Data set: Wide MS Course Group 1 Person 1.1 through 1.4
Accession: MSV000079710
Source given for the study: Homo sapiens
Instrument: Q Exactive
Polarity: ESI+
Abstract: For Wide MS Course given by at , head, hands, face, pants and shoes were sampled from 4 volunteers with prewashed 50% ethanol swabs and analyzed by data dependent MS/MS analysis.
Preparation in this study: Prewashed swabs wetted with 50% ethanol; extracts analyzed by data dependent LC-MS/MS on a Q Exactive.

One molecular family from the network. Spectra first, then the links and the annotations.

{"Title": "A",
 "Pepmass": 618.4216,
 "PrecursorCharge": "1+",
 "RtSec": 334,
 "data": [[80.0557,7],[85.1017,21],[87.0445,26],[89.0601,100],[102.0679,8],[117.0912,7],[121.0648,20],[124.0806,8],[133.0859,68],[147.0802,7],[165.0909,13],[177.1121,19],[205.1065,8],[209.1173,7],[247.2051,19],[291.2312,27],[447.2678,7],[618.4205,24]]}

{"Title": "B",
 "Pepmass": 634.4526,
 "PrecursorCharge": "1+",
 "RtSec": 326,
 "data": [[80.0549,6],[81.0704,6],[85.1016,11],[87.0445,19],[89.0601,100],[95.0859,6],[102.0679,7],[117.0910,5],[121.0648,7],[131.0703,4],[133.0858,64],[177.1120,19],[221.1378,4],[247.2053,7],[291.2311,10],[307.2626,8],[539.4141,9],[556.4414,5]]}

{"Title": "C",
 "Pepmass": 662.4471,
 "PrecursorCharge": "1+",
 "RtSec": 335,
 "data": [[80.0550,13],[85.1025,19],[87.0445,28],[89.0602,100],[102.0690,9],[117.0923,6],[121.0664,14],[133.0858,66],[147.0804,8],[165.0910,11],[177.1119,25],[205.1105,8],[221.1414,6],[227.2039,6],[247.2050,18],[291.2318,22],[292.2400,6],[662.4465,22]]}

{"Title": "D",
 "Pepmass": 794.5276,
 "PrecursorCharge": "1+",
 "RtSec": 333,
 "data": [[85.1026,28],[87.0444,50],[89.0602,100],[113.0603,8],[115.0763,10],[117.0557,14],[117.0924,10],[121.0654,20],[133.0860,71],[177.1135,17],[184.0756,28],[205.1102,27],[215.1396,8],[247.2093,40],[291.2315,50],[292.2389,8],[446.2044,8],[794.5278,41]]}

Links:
C = B +CO (27.9945)
C = A +C2H4O (44.0255)
D = C +C6H12O3 (132.0806)

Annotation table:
B: C33H60O10, [M+NH4]+: Nonoxynol-9 or an isomer (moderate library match). CCCCCCCCCc1ccc(OCCOCCOCCOCCOCCOCCOCCOCCOCCO)cc1. Class: Benzenoids > Phenol ethers.
C: analog of B with +CO: C34H60O11 as [M+NH4]+ (level 3).
A: Fragments: 291.2312 C19H31O2+, 133.0859 C6H13O3+, 89.0601 C4H9O2+. Ion C32H60NO10+, likely [M+NH4]+ of C32H56O10; structure open.
D: The ion is C40H76NO14+.
